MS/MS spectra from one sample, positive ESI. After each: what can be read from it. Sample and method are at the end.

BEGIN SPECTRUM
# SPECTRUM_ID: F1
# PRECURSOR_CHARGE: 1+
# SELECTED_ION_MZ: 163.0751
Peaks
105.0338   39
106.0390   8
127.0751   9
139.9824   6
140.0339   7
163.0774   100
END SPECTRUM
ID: The ion is C10H11O2+. May be an in-source fragment. It comes off at 0.8 min.
Fragment ions: 105.0338 C7H5O+ loss of C3H6O

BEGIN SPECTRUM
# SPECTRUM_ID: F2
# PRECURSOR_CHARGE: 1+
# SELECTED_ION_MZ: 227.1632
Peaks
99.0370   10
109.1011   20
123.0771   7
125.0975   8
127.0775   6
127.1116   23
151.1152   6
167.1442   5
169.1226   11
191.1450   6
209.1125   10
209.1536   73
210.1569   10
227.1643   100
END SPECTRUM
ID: Likely formula C13H22O3 ([M+H]+, ion C13H23O3+). It comes off at 3.0 min.
Fragment ions: 227.1643 C13H23O3+ (precursor) | 209.1536 C13H21O2+ loss of H2O | 191.1450 C13H19O+ loss of 2 H2O | 169.1226 C10H17O2+ loss of C3H6O | 167.1442 C11H19O+ loss of C2H4O2 | 127.1116 C8H15O+ | 125.0975 C8H13O+ | 109.1011 C8H13+
Possible structures for C13H22O3 [M+H]+ (probability): 6,6-dimethyl-2,5,10-undecanetrione, CC(=O)CCCC(C)(C)C(=O)CCC(C)=O (0.24) | something else (0.76)

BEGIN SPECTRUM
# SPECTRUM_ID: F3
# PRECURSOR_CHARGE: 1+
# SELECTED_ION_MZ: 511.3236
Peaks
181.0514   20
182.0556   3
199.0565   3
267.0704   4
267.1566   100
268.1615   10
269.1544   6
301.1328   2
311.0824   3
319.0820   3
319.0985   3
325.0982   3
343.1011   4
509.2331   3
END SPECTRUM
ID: The ion is C26H48NaO8+. It comes off at 3.0 min.
Fragment ions: 269.1544 C18H21O2+ | 181.0514 C9H9O4+

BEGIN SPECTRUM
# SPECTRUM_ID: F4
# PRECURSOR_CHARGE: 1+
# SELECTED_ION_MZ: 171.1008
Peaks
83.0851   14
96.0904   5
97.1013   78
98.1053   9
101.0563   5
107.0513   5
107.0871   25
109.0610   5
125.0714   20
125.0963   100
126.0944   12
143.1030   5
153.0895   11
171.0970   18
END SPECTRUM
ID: The ion is C9H15O3+. It comes off at 3.1 min.
Fragment ions: 153.0895 C9H13O2+ loss of H2O | 125.0963 C8H13O+ loss of CH2O2 | 107.0871 C8H11+ loss of CH2O2 + H2O | 97.1013 C7H13+ loss of C2H2O3 | 83.0851 C6H11+ loss of C3H4O3

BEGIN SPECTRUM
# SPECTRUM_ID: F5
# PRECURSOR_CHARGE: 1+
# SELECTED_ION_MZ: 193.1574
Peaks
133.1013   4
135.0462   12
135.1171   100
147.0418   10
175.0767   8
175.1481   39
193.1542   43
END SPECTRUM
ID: Likely formula C13H20O ([M+H]+, ion C13H21O+). It comes off at 3.9 min.
Fragment ions: 175.1481 C13H19+ loss of H2O | 135.1171 C10H15+ loss of C3H6O
Possible structures for C13H20O [M+H]+ (probability): CC(=O)CCC1=C(C)C=CCC1(C)C (0.14) | 1-(1-adamantyl)propan-2-one, CC(=O)CC12CC3CC(CC(C3)C1)C2 (0.07) | 4-(6,6-dimethyl-2-bicyclo[3.1.1]hept-2-enyl)butan-2-one, CC(=O)CCC1=CCC2CC1C2(C)C (0.03) | something else (0.76)

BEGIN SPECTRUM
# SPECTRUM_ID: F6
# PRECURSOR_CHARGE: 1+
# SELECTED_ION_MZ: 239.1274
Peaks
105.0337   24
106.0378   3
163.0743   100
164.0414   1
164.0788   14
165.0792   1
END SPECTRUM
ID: Likely formula C13H18O4 ([M+H]+, ion C13H19O4+). Likely class: Benzene and substituted derivatives. It comes off at 4.0 min.
Fragment ions: 163.0743 C10H11O2+ loss of C3H8O2 | 105.0337 C7H5O+
Possible structures for C13H18O4 [M+H]+ (probability): 1-(2-hydroxypropoxy)propan-2-yl benzoate, CC(O)COCC(C)OC(=O)c1ccccc1 (0.30) | 3-(3-hydroxypropoxy)propyl benzoate, O=C(OCCCOCCCO)c1ccccc1 (0.12) | 2-(2-hydroxypropoxy)propyl benzoate, CC(O)COC(C)COC(=O)c1ccccc1 (0.06) | 1-(1-hydroxypropan-2-yloxy)propan-2-yl benzoate, CC(CO)OCC(C)OC(=O)c1ccccc1 (0.06) | 2-(1-hydroxypropan-2-yloxy)propyl benzoate, CC(CO)OC(C)COC(=O)c1ccccc1 (0.03) | something else (0.43)

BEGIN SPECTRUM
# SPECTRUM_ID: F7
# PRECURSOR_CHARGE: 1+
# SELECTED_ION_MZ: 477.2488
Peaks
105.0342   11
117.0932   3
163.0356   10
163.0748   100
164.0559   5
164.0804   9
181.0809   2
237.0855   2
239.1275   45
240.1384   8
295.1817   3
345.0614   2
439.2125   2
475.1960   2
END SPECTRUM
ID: The ion is C26H37O8+. It comes off at 4.1 min.
Fragment ions: 239.1275 C13H19O4+ | 163.0748 C10H11O2+ | 105.0342 C7H5O+
Possible structures for C13H18O4 [2M+H]+ (probability): 1-(2-hydroxypropoxy)propan-2-yl benzoate, CC(O)COCC(C)OC(=O)c1ccccc1 (0.30) | 3-(3-hydroxypropoxy)propyl benzoate, O=C(OCCCOCCCO)c1ccccc1 (0.12) | 1-(1-hydroxypropan-2-yloxy)propan-2-yl benzoate, CC(CO)OCC(C)OC(=O)c1ccccc1 (0.08) | 2-(2-hydroxypropoxy)propyl benzoate, CC(O)COC(C)COC(=O)c1ccccc1 (0.07) | something else (0.43)

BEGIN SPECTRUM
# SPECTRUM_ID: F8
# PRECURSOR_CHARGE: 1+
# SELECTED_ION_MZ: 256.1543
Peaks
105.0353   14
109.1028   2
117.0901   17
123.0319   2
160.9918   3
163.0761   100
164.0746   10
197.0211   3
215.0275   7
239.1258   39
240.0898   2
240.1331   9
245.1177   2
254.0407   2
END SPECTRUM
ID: Likely formula C13H18O4 ([M+NH4]+, ion C13H22NO4+). It comes off at 4.1 min.
Fragment ions: 239.1258 C13H19O4+ loss of NH3 | 163.0761 C10H11O2+ loss of C3H11NO2 | 117.0901 C6H13O2+ | 105.0353 C7H5O+
Possible structures for C13H18O4 [M+NH4]+ (probability): 1-(2-hydroxypropoxy)propan-2-yl benzoate, CC(O)COCC(C)OC(=O)c1ccccc1 (0.28) | 1-(1-hydroxypropan-2-yloxy)propan-2-yl benzoate, CC(CO)OCC(C)OC(=O)c1ccccc1 (0.09) | 2-(2-hydroxypropoxy)propyl benzoate, CC(O)COC(C)COC(=O)c1ccccc1 (0.07) | 2-(1-hydroxypropan-2-yloxy)propyl benzoate, CC(CO)OC(C)COC(=O)c1ccccc1 (0.03) | something else (0.53)

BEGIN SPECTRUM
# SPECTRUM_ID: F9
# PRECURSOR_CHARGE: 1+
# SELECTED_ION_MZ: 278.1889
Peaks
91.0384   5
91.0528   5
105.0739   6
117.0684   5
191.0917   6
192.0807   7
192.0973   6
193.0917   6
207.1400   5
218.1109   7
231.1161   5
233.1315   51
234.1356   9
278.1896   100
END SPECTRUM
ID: The ion is C20H24N+. It comes off at 4.1 min.
Fragment ions: 278.1896 C20H24N+ (precursor) | 233.1315 C18H17+ loss of C2H7N | 192.0807 C14H10N+ loss of C6H14 | 117.0684 C9H9+ | 91.0528 C7H7+

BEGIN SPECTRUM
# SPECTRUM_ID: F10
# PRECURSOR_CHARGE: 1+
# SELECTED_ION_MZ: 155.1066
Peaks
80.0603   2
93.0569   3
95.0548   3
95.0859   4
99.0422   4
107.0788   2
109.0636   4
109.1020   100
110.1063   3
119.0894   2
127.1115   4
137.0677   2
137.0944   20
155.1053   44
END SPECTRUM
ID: Likely formula C9H14O2 ([M+H]+, ion C9H15O2+). It comes off at 4.3 min.
Fragment ions: 155.1053 C9H15O2+ (precursor) | 137.0944 C9H13O+ loss of H2O | 109.1020 C8H13+ loss of CH2O2 | 95.0859 C7H11+ loss of C2H4O2
Possible structures for C9H14O2 [M+H]+ (probability): 2-nonen-4-olide, CCCCCC1C=CC(=O)O1 (0.43) | 2-butan-2-yl-2,3-dihydropyran-6-one, CCC(C)C1CC=CC(=O)O1 (0.05) | 2-butyl-3-methyl-2H-furan-5-one, CCCCC1OC(=O)C=C1C (0.03) | something else (0.49)

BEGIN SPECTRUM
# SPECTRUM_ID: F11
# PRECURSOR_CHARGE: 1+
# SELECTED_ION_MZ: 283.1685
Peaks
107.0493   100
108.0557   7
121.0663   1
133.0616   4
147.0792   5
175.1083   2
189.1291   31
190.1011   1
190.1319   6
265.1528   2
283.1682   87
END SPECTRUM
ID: The ion is C19H23O2+. It comes off at 4.3 min.
Fragment ions: 283.1682 C19H23O2+ (precursor) | 189.1291 C13H17O+ loss of C6H6O | 147.0792 C10H11O+ | 107.0493 C7H7O+
Possible structures for C19H24O3 [M+H-H2O]+ (probability): Centrolobol, Oc1ccc(CCCCC(O)CCc2ccc(O)cc2)cc1 (0.10) | something else (0.90)

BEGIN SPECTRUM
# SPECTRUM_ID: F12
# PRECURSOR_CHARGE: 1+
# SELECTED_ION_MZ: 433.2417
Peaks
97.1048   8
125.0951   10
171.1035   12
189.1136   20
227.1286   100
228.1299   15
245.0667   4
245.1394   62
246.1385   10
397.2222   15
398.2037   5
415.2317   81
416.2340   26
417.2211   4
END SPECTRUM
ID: Tentative composition C21H37O9+. It comes off at 4.3 min.
Fragment ions: 415.2317 C21H35O8+ loss of H2O | 397.2222 C21H33O7+ loss of 2 H2O | 245.1394 C12H21O5+ | 245.0667 C10H13O7+ | 227.1286 C12H19O4+ | 189.1136 C9H17O4+ | 171.1035 C9H15O3+ | 125.0951 C8H13O+

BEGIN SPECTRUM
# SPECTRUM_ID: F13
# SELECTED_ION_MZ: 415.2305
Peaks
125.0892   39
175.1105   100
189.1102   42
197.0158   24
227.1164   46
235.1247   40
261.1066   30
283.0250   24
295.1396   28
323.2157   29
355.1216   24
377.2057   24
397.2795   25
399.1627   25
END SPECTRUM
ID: Not annotated. It comes off at 4.3 min.

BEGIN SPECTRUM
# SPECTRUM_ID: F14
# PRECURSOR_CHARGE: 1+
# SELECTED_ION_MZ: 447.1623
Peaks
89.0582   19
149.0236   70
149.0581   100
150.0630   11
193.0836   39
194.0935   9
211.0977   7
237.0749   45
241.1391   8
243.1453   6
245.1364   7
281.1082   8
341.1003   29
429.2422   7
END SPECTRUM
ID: Likely formula C23H26O9 ([M+H]+, ion C23H27O9+). Likely class: Benzene and substituted derivatives. It comes off at 4.6 min.
Fragment ions: 341.1003 C19H17O6+ | 245.1364 C12H21O5+ | 237.0749 C12H13O5+ | 211.0977 C11H15O4+ | 149.0581 C9H9O2+ | 149.0236 C8H5O3+ | 89.0582 C4H9O2+
Possible structures for C23H26O9 [M+H]+ (probability): O=C(OCCOCCOC(=O)c1ccccc1C(=O)OCCOCCO)c1ccccc1 (in silico) (0.22) | something else (0.78)

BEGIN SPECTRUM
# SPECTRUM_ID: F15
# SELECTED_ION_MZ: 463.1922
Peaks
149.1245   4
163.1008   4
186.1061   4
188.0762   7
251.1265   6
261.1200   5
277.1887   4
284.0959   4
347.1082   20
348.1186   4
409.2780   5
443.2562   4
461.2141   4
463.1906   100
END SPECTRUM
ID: No annotation. It comes off at 4.8 min.

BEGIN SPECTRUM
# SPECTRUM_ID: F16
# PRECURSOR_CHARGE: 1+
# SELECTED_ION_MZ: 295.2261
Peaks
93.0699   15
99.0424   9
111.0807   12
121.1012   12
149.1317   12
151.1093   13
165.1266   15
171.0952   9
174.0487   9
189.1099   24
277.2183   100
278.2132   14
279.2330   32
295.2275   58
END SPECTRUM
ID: The ion is C18H31O3+. Likely class: Fatty Acyls. It comes off at 5.3 min.
Fragment ions: 295.2275 C18H31O3+ (precursor) | 277.2183 C18H29O2+ loss of H2O | 165.1266 C11H17O+ | 149.1317 C11H17+ | 121.1012 C9H13+ | 111.0807 C7H11O+ | 99.0424 C5H7O2+ | 93.0699 C7H9+

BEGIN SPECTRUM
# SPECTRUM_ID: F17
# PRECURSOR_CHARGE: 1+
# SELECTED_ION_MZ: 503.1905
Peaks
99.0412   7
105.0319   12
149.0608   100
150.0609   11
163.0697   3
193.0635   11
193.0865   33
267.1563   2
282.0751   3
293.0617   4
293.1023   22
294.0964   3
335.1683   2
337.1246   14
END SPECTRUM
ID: Likely formula C26H30O10 ([M+H]+, ion C26H31O10+). It comes off at 5.6 min.
Fragment ions: 293.1023 C15H17O6+ | 193.0865 C11H13O3+ | 193.0635 C14H9O+ | 149.0608 C9H9O2+ | 105.0319 C7H5O+
Possible structures for C26H30O10 [M+H]+ (probability): O=C(CCC(=O)OCCOCCOC(=O)c1ccccc1)OCCOCCOC(=O)c1ccccc1 (in silico) (0.22) | something else (0.78)

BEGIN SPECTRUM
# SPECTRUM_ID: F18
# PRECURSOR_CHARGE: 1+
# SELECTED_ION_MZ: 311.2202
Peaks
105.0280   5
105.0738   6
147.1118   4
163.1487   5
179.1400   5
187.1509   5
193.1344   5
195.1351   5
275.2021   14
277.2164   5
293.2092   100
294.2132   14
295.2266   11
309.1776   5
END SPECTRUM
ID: Likely formula C18H30O4 ([M+H]+, ion C18H31O4+). It comes off at 5.6 min.
Fragment ions: 293.2092 C18H29O3+ loss of H2O | 275.2021 C18H27O2+ loss of 2 H2O | 163.1487 C12H19+

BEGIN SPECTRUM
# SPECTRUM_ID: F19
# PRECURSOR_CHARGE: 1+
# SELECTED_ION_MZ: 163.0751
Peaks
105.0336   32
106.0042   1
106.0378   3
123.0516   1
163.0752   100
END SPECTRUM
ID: The ion is C10H11O2+. May be an in-source fragment. It comes off at 6.0 min.
Fragment ions: 163.0752 C10H11O2+ (precursor) | 105.0336 C7H5O+ loss of C3H6O

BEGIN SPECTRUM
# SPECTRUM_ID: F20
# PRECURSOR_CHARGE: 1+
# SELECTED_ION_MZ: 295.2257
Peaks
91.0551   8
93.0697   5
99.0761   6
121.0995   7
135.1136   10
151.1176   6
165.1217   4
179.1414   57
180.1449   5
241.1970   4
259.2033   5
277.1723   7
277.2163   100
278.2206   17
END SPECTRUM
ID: Tentative: FA 18:3;O (C18H30O3, [M+H]+). It comes off at 6.1 min.
Fragment ions: 277.2163 C18H29O2+ loss of H2O | 259.2033 C18H27O+ loss of 2 H2O | 179.1414 C12H19O+ | 121.0995 C9H13+ | 93.0697 C7H9+ | 91.0551 C7H7+

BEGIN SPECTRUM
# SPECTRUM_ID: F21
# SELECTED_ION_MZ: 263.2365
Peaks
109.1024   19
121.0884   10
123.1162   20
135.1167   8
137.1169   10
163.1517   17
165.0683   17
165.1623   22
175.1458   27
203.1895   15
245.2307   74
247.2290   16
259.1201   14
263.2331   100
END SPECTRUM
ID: No confident match or formula. It comes off at 6.2 min.

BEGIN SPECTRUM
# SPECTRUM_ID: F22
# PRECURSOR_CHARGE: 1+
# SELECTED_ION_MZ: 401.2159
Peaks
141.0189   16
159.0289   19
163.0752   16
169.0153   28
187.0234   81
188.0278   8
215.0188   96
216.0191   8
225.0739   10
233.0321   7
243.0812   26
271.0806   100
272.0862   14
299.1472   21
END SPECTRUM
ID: Likely formula C20H32O8 ([M+H]+, ion C20H33O8+). Likely class: Carboxylic acids and derivatives. It comes off at 6.3 min.
Fragment ions: 299.1472 C15H23O6+ | 271.0806 C12H15O7+ | 225.0739 C11H13O5+ | 215.0188 C8H7O7+ | 187.0234 C7H7O6+ | 163.0752 C10H11O2+ | 159.0289 C6H7O5+ | 141.0189 C6H5O4+

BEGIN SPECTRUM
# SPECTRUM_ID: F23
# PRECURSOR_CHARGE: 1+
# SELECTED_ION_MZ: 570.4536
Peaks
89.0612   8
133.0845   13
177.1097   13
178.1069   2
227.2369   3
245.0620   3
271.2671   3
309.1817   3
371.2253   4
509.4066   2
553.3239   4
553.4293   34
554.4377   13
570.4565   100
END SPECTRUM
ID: Likely formula C29H60O9 ([M+NH4]+, ion C29H64NO9+). Likely class: Organooxygen compounds. It comes off at 6.6 min.
Fragment ions: 570.4565 C29H64NO9+ (precursor) | 553.4293 C29H61O9+ loss of NH3 | 509.4066 C27H57O8+ loss of C2H7NO | 371.2253 C16H35O9+ | 227.2369 C15H31O+ | 178.1069 C7H16NO4+ | 133.0845 C6H13O3+ | 89.0612 C4H9O2+
Possible structures for C29H60O9 [M+NH4]+ (probability): CCCCCCCCCCCCCOCCOCCOCCOCCOCCOCCOCCOCCO (0.33) | CC(C)CCCCCCCCCCOCCOCCOCCOCCOCCOCCOCCOCCO (0.07) | something else (0.60)

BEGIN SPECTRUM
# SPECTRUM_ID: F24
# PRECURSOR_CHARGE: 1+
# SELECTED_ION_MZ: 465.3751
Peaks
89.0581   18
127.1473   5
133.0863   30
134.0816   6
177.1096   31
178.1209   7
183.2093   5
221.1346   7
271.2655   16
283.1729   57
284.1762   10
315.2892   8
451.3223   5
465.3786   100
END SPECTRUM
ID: Likely formula C25H52O7 ([M+H]+, ion C25H53O7+). It comes off at 6.6 min.
Fragment ions: 465.3786 C25H53O7+ (precursor) | 315.2892 C19H39O3+ | 283.1729 C12H27O7+ | 271.2655 C17H35O2+ | 183.2093 C13H27+ | 127.1473 C9H19+
Possible structures for C25H52O7 [M+H]+ (probability): CCCCCCCCCCCCCOCCOCCOCCOCCOCCOCCO (0.34) | CC(C)CCCCCCCCCCOCCOCCOCCOCCOCCOCCO (0.13) | something else (0.53)

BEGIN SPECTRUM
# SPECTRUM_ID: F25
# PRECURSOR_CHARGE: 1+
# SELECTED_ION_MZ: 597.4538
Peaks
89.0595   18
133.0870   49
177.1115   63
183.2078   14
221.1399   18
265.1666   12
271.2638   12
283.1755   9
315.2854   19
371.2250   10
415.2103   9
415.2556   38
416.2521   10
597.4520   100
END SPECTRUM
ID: Likely formula C31H64O10 ([M+H]+, ion C31H65O10+). Likely class: Organooxygen compounds. It comes off at 6.7 min.
Fragment ions: 597.4520 C31H65O10+ (precursor) | 415.2556 C18H39O10+ | 371.2250 C16H35O9+ | 283.1755 C12H27O7+ | 271.2638 C17H35O2+ | 265.1666 C12H25O6+ | 221.1399 C10H21O5+ | 177.1115 C8H17O4+ | 133.0870 C6H13O3+ | 89.0595 C4H9O2+
Possible structures for C31H64O10 [M+H]+ (probability): CCCCCCCCCCCCCOCCOCCOCCOCCOCCOCCOCCOCCOCCO (0.16) | CC(C)CCCCCCCCCCOCCOCCOCCOCCOCCOCCOCCOCCOCCO (0.05) | something else (0.79)

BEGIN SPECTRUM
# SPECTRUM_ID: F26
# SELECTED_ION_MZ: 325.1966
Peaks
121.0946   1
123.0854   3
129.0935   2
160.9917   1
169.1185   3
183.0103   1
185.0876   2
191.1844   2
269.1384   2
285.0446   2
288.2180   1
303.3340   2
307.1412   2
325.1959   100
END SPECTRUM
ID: Unknown. It comes off at 7.0 min.

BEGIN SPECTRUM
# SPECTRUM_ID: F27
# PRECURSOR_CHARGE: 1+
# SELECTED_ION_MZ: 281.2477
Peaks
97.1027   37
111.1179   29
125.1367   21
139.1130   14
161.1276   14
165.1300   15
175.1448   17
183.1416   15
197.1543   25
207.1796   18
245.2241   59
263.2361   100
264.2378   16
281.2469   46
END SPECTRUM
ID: Likely formula C18H32O2 ([M+H]+, ion C18H33O2+). It comes off at 7.3 min.
Fragment ions: 281.2469 C18H33O2+ (precursor) | 263.2361 C18H31O+ loss of H2O | 245.2241 C18H29+ loss of 2 H2O | 197.1543 C12H21O2+ loss of C6H12 | 139.1130 C9H15O+ | 111.1179 C8H15+ | 97.1027 C7H13+

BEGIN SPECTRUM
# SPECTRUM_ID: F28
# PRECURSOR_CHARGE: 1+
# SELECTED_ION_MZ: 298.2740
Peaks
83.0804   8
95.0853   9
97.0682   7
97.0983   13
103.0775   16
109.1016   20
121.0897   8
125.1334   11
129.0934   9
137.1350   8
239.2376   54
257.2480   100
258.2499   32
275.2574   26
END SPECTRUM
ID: The ion is C18H36NO2+. It comes off at 7.6 min.
Fragment ions: 257.2480 C16H33O2+ loss of C2H3N | 239.2376 C16H31O+ loss of C2H5NO | 125.1334 C9H17+ | 109.1016 C8H13+ | 95.0853 C7H11+

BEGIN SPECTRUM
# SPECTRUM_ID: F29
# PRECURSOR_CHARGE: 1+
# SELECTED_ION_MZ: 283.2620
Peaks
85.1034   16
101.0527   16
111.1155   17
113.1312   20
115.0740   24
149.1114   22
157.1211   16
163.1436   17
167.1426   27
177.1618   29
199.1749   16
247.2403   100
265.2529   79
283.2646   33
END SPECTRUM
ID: The ion is C18H35O2+. May be an in-source fragment. It comes off at 7.8 min.
Fragment ions: 283.2646 C18H35O2+ (precursor) | 265.2529 C18H33O+ loss of H2O | 247.2403 C18H31+ loss of 2 H2O | 167.1426 C11H19O+ | 157.1211 C9H17O2+ | 115.0740 C6H11O2+ | 113.1312 C8H17+ | 111.1155 C8H15+

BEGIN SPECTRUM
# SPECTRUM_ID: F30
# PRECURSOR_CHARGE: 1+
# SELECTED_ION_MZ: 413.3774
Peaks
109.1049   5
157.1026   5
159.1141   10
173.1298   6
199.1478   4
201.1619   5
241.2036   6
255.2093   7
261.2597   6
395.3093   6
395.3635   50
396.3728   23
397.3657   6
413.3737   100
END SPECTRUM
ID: The ion is C29H49O+. It comes off at 7.9 min.
Fragment ions: 413.3737 C29H49O+ (precursor) | 395.3635 C29H47+ loss of H2O | 261.2597 C19H33+ | 255.2093 C19H27+ | 201.1619 C15H21+ | 199.1478 C15H19+ | 157.1026 C12H13+
Possible structures for C29H48O [M+H]+ (probability): 4,4-dimethyl-8,14-cholestadien-3beta-ol, CC(C)CCCC(C)C1CC=C2C3=C(CCC21C)C1(C)CCC(O)C(C)(C)C1CC3 (0.07) | CC(C)CCCC(C)C1CCC2C3=CC=C4CCC(O)CCC4(C)C(CCC21C)C3 (0.04) | something else (0.89)

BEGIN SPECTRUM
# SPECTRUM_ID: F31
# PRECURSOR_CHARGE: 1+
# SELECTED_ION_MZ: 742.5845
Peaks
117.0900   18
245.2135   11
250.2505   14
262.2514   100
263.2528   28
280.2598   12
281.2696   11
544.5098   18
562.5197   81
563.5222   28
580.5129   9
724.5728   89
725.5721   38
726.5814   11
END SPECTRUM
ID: Likely formula C42H79NO9 ([M+H]+, ion C42H80NO9+). It comes off at 9.0 min.
Fragment ions: 724.5728 C42H78NO8+ loss of H2O | 580.5129 C39H66NO2+ | 562.5197 C36H68NO3+ | 544.5098 C36H66NO2+ | 262.2514 C18H32N+ | 250.2505 C17H32N+ | 117.0900 C6H13O2+

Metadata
Species: Homo sapiens
Instrument: maXis
Clinical group: deceased
Material: skin swab
Treatment: decomposition of donor body outdoors
Method: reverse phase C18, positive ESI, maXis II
Extract: 80% methanol
Dataset: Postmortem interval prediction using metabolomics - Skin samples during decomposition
